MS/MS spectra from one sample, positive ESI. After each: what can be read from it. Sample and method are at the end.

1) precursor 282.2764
55.0537 (100, C4H7+), 55.0856 (5), 57.0326 (30, C3H5O+), 57.0690 (44, C4H9+), 69.0683 (33, C5H9+), 69.0944 (3), 72.0430 (17, C3H6NO+), 94.0723 (16), 107.0863 (17), 115.0506 (17), 119.0844 (22, C9H11+), 123.0798 (17, C8H11O+), 132.0547 (18), 134.0952 (17), 135.0406 (17), 135.1143 (15), 196.0231 (16), 238.7258 (3)
Ion formula C18H36NO+; adduct and structure open. (p = 0.98). Observed at 36.7 min.

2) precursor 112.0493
52.0163 (20), 55.0543 (8), 55.9334 (9), 56.0481 (9, C3H6N+ loss of CN2O), 56.9442 (8), 56.9634 (33), 67.0310 (15), 68.0135 (9, C3H2NO+ loss of CH4N2), 69.0434 (14, C3H5N2+ loss of HNCO), 69.0699 (9), 69.9933 (8), 70.9788 (25), 86.0121 (9), 89.0362 (9), 94.0416 (16), 95.0228 (100, C4H3N2O+ loss of NH3), 106.9991 (9), 112.0480 (27)
Ion C4H6N3O+, likely [M+H]+ of C4H5N3O; structure open. (p = 0.99). Observed at 2.1 min.
Possible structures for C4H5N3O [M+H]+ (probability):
  Cytosine, N=c1ccnc(O)[nH]1 (18%)
  not listed (82%)

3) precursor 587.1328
201.1004 (3), 338.1591 (4), 345.1224 (4), 363.1929 (4), 401.0659 (4), 419.0714 (4), 449.0784 (5, C22H18NaO9+), 457.2045 (4), 479.0944 (8, C25H19O10+), 493.1844 (4), 497.1042 (5), 516.2559 (4), 533.1011 (7), 551.1090 (13), 552.1154 (7), 569.1214 (55, C26H26NaO13+ loss of H2O), 570.1263 (16), 587.1313 (100, precursor)
[M+Na]+ of C26H28O14: Schaftoside, O=c1cc(-c2ccc(O)cc2)oc2c(C3OCC(O)C(O)C3O)c(O)c(C3OC(CO)C(O)C(O)C3O)c(O)c12, or an isomer much like it. (p = 0.94). Observed at 21.0 min.
Possible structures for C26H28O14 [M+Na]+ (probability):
  Schaftoside, O=c1cc(-c2ccc(O)cc2)oc2c(C3OCC(O)C(O)C3O)c(O)c(C3OC(CO)C(O)C(O)C3O)c(O)c12 (45%)
  Isoschaftoside, O=c1cc(-c2ccc(O)cc2)oc2c(C3OC(CO)C(O)C(O)C3O)c(O)c(C3OCC(O)C(O)C3O)c(O)c12 (21%)
  Apigenin 6-C-glucoside 8-C-arabinoside, O=c1cc(-c2ccc(O)cc2)oc2c(C3OC(CO)C(O)C3O)c(O)c(C3OC(CO)C(O)C(O)C3O)c(O)c12 (11%)
  O=c1cc(-c2ccc(O)cc2)oc2c(C3OC(CO)C(O)C(O)C3O)c(O)c(C3OC(CO)C(O)C3O)c(O)c12 (7%)
  6-C-(alpha-arabinosyl)-8-C-(beta-arabinosyl)chrysoeriol, COc1cc(-c2cc(=O)c3c(O)c(C4OCC(O)C(O)C4O)c(O)c(C4OCC(O)C(O)C4O)c3o2)ccc1O (4%)
  not listed (12%)

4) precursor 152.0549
53.0122 (5, C2HN2+ loss of C3H5N3O), 53.0395 (10), 55.0303 (8), 55.0528 (6), 55.9330 (9), 56.0481 (5, C3H6N+ loss of C2N4O), 56.9633 (10), 95.0827 (6), 107.0325 (5), 109.0494 (15, C4H5N4+ loss of HNCO), 110.0337 (83, C4H4N3O+ loss of CH2N2), 111.0800 (6), 123.0415 (5), 128.0429 (6), 135.0281 (100, C5H3N4O+ loss of NH3), 135.0762 (7), 136.0289 (6), 152.0548 (18, precursor)
Ion formula C5H6N5O+; adduct and structure open. Likely class: Imidazopyrimidines. (p = 1.00). Observed at 2.5 min.

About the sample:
Species: Brachypodium distachyon and Pseudomonas fluorescens
MS platform: 6520 Quadrupole Time-of-Flight LC/MS
Material: plant growth solution
Strain: Bd21 and SBW25
Project: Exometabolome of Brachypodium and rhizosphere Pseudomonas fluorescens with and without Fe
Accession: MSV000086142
